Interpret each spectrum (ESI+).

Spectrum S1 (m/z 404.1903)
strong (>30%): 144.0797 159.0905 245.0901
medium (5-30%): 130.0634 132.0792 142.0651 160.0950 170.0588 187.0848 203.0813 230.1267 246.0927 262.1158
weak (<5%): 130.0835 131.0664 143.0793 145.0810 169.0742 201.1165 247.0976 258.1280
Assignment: Likely formula C19H25N5O5 ([M+H]+, ion C19H26N5O5+). Likely class: Polypeptides. Elutes at 136 s.
Peak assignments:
132.0792 = C9H10N+
142.0651 = C10H8N+
144.0797 = C10H10N+
159.0905 = C10H11N2+
170.0588 = C11H8NO+
187.0848 = C11H11N2O+
203.0813 = C11H11N2O2+
230.1267 = C13H16N3O+ (loss of C6H10N2O4)
245.0901 = C13H13N2O3+ (loss of C6H13N3O2)
262.1158 = C13H16N3O3+ (loss of C6H10N2O2)
Candidates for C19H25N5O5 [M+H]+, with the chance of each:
CC(N)C(=O)NC(C)C(=O)NC(Cc1c[nH]c2ccccc12)C(=O)NCC(=O)O (in silico) 22%
none of these 78%

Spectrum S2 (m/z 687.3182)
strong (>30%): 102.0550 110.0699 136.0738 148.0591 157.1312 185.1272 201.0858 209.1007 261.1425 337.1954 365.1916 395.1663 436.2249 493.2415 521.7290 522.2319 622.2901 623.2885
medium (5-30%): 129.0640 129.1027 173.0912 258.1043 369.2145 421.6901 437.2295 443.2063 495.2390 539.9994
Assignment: Level 4: C36H40F2N8O4 | [M+H]+. Elutes at 151 s.
Peak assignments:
102.0550 = C4H8NO2+
110.0699 = C5H8N3+
129.1027 = C6H13N2O+
148.0591 = C5H10NO4+
173.0912 = C7H13N2O3+
258.1043 = C11H14F2N3O2+

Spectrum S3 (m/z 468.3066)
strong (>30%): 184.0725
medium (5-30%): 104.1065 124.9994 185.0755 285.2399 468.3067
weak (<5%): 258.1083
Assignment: Fragments are those of a lysophosphatidylcholine. Mass fits LPC 14:0, C22H46NO7P, as [M+H]+. Elutes at 303 s.
Peak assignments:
104.1065 = C5H14NO+
124.9994 = C2H6O4P+
285.2399 = C17H33O3+ (loss of C5H14NO4P)
468.3067 = C22H47NO7P+ (precursor)

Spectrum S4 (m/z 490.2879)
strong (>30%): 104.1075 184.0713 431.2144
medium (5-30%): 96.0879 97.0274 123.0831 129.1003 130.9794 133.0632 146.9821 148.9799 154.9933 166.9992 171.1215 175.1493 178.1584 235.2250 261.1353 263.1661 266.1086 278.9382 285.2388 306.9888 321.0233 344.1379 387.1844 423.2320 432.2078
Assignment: Ion formula C22H46NNaO7P+; adduct and structure open. Likely class: Glycerophospholipids. Elutes at 303 s.
Peak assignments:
97.0274 = C5H5O2+
104.1075 = C5H14NO+
133.0632 = C9H9O+
146.9821 = C2H5NaO4P+
178.1584 = C12H20N+
431.2144 = C19H37NaO7P+ (loss of C3H9N)
432.2078 = C18H36NNaO7P+ (loss of C4H10)

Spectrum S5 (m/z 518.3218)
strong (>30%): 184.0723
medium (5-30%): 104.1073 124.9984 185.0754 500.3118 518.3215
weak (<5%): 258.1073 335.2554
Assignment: [M+H]+ of LPC 18:3, C26H48NO7P (rule-based lipid annotation). The chain is known only by its carbons and double bonds. Elutes at 314 s.
Peak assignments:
104.1073 = C5H14NO+
124.9984 = C2H6O4P+
335.2554 = C21H35O3+ (loss of C5H14NO4P)
500.3118 = C26H47NO6P+ (loss of H2O)
518.3215 = C26H49NO7P+ (precursor)

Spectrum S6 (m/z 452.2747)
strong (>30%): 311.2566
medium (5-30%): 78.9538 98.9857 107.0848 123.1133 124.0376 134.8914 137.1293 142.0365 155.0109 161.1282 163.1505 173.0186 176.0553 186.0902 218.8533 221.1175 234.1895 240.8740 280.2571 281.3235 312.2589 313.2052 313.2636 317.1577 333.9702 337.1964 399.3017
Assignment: lysophosphatidylethanolamine; LPE 16:1; C21H42NO7P; [M+H]+. Double-bond position and branching are not determined. Elutes at 316 s.
Peak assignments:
107.0848 = C8H11+
186.0902 = C12H12NO+
221.1175 = C13H17O3+
311.2566 = C19H35O3+ (loss of C2H8NO4P)

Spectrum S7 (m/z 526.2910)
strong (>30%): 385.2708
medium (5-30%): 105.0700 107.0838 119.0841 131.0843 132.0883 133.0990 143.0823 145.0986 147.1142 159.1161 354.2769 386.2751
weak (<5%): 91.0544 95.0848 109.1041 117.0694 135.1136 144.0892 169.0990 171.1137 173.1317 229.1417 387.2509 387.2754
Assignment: Level 3: LPE 22:6 | C27H44NO7P | [M+H]+. Elutes at 335 s.
Peak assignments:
91.0544 = C7H7+
95.0848 = C7H11+
105.0700 = C8H9+
119.0841 = C9H11+
131.0843 = C10H11+
159.1161 = C12H15+
173.1317 = C13H17+
229.1417 = C12H21O4+
385.2708 = C25H37O3+ (loss of C2H8NO4P)

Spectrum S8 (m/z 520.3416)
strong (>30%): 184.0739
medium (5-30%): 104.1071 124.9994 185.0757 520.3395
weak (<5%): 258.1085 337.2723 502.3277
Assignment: C26H50NO7P, seen as [M+H]+: LPC 18:2. Double-bond position and branching are not determined. Compound class: lysophosphatidylcholine. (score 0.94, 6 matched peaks). Elutes at 339 s.
Peak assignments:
104.1071 = C5H14NO+
124.9994 = C2H6O4P+
502.3277 = C26H49NO6P+ (loss of H2O)
520.3395 = C26H51NO7P+ (precursor)

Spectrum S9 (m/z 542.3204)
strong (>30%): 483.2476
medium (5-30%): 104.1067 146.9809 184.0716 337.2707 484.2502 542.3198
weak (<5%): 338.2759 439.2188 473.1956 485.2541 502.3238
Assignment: Likely formula C26H50NO7P ([M+Na]+, ion C26H50NNaO7P+). Likely class: Glycerophospholipids. Elutes at 340 s.
Peak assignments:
104.1067 = C5H14NO+
146.9809 = C2H5NaO4P+
483.2476 = C23H41NaO7P+ (loss of C3H9N)
542.3198 = C26H50NNaO7P+ (precursor)

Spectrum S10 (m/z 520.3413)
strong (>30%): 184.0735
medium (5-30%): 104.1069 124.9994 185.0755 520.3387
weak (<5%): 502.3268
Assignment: Ion formula C26H51NO7P+; adduct and structure open. Likely class: Glycerophospholipids. Elutes at 341 s.
Peak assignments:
104.1069 = C5H14NO+
124.9994 = C2H6O4P+
520.3387 = C26H51NO7P+ (precursor)

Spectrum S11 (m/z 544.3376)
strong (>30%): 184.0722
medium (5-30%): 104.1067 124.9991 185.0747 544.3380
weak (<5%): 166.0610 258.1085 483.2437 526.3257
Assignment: lysophosphatidylcholine; LPC 20:4; C28H50NO7P; [M+H]+. Elutes at 343 s.
Peak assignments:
104.1067 = C5H14NO+
124.9991 = C2H6O4P+
526.3257 = C28H49NO6P+ (loss of H2O)
544.3380 = C28H51NO7P+ (precursor)

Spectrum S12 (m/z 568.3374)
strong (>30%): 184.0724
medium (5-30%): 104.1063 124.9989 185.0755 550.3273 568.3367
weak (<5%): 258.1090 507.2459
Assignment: Lipid: LPC 22:6 (C30H50NO7P, [M+H]+). Double-bond position and branching are not determined. Elutes at 344 s.
Peak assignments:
104.1063 = C5H14NO+
124.9989 = C2H6O4P+
550.3273 = C30H49NO6P+ (loss of H2O)
568.3367 = C30H51NO7P+ (precursor)

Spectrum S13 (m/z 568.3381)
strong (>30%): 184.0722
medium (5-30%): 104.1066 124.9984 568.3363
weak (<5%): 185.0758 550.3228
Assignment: Level 3: LPC 22:6 | C30H50NO7P | [M+H]+. Double-bond position and branching are not determined. Elutes at 346 s.
Peak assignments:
104.1066 = C5H14NO+
124.9984 = C2H6O4P+
568.3363 = C30H51NO7P+ (precursor)

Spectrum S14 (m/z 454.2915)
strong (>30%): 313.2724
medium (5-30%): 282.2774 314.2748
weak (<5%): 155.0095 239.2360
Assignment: Lipid: LPE 16:0 (C21H44NO7P, [M+H]+). Elutes at 350 s.
Peak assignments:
155.0095 = C3H8O5P+
282.2774 = C18H36NO+ (loss of C3H9O6P)
313.2724 = C19H37O3+ (loss of C2H8NO4P)

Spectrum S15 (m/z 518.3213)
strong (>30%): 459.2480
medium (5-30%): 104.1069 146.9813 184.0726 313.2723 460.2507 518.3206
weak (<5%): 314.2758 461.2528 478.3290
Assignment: Lipid LPC 16:0 (C24H50NO7P, [M+Na]+); chains and positions are not fixed. Elutes at 354 s.
Peak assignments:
104.1069 = C5H14NO+
146.9813 = C2H5NaO4P+
313.2723 = C19H37O3+
459.2480 = C21H41NaO7P+ (loss of C3H9N)
518.3206 = C24H50NNaO7P+ (precursor)

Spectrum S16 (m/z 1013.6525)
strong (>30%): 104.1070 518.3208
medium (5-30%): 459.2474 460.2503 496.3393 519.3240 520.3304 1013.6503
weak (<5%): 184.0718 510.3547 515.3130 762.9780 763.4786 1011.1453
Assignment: Ion formula C48H100N2NaO14P2+; adduct and structure open. Likely class: Glycerophospholipids. Elutes at 354 s.
Peak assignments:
104.1070 = C5H14NO+

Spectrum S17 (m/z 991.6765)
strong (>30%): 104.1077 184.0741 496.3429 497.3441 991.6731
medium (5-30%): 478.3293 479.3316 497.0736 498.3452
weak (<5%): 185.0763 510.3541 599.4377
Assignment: Ion formula C48H101N2O14P2+; adduct and structure open. Likely class: Glycerophospholipids. Elutes at 355 s.

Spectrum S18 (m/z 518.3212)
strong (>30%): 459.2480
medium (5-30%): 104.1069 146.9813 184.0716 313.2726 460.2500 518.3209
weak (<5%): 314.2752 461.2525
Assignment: Lipid LPC 16:0 (C24H50NO7P, [M+Na]+); chains and positions are not fixed. Elutes at 355 s.
Peak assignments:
104.1069 = C5H14NO+
146.9813 = C2H5NaO4P+
313.2726 = C19H37O3+
459.2480 = C21H41NaO7P+ (loss of C3H9N)
518.3209 = C24H50NNaO7P+ (precursor)

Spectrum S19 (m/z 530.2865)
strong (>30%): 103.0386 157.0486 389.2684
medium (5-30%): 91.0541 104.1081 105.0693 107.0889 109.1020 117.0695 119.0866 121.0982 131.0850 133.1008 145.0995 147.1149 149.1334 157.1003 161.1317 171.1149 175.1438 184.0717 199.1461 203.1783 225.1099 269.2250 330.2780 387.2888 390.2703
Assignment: Ion formula C26H45NO8P+; adduct and structure open. Likely class: Glycerophospholipids. Elutes at 362 s.
Peak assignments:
91.0541 = C7H7+
103.0386 = C4H7O3+
105.0693 = C8H9+
117.0695 = C9H9+
131.0850 = C10H11+
133.1008 = C10H13+
145.0995 = C11H13+
157.0486 = C7H9O4+
157.1003 = C12H13+
161.1317 = C12H17+
171.1149 = C13H15+
199.1461 = C15H19+
203.1783 = C15H23+
225.1099 = C12H17O4+
269.2250 = C20H29+
330.2780 = C22H36NO+
387.2888 = C25H39O3+ (loss of CH6NO5P)
389.2684 = C24H37O4+ (loss of C2H8NO4P)

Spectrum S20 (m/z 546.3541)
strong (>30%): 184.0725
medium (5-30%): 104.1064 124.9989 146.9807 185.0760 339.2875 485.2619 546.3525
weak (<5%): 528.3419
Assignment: Likely formula C28H52NO7P ([M+H]+, ion C28H53NO7P+). Likely class: Glycerophospholipids. Elutes at 363 s.
Peak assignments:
104.1064 = C5H14NO+
124.9989 = C2H6O4P+
339.2875 = C21H39O3+
528.3419 = C28H51NO6P+ (loss of H2O)
546.3525 = C28H53NO7P+ (precursor)

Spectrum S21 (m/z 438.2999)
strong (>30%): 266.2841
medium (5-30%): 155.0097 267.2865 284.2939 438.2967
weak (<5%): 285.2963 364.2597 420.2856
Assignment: Likely formula C21H44NO6P ([M+H]+, ion C21H45NO6P+). Likely class: Glycerophospholipids. Elutes at 367 s.
Peak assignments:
155.0097 = C3H8O5P+
266.2841 = C18H36N+ (loss of C3H9O6P)
284.2939 = C18H38NO+ (loss of C3H7O5P)
364.2597 = C18H39NO4P+ (loss of C3H6O2)
438.2967 = C21H45NO6P+ (precursor)

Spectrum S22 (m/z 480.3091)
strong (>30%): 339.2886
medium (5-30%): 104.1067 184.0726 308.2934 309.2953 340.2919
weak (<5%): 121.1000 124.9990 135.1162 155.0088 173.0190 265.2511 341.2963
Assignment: Ion formula C23H47NO7P+; adduct and structure open. Likely class: Glycerophospholipids. Elutes at 369 s.
Peak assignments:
104.1067 = C5H14NO+
121.1000 = C9H13+
124.9990 = C2H6O4P+
135.1162 = C10H15+
155.0088 = C3H8O5P+
265.2511 = C18H33O+
308.2934 = C20H38NO+ (loss of C3H9O6P)
339.2886 = C21H39O3+ (loss of C2H8NO4P)

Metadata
Species: Homo sapiens
Acquired on: maXis
Run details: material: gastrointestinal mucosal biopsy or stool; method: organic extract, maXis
Title: Human dataset
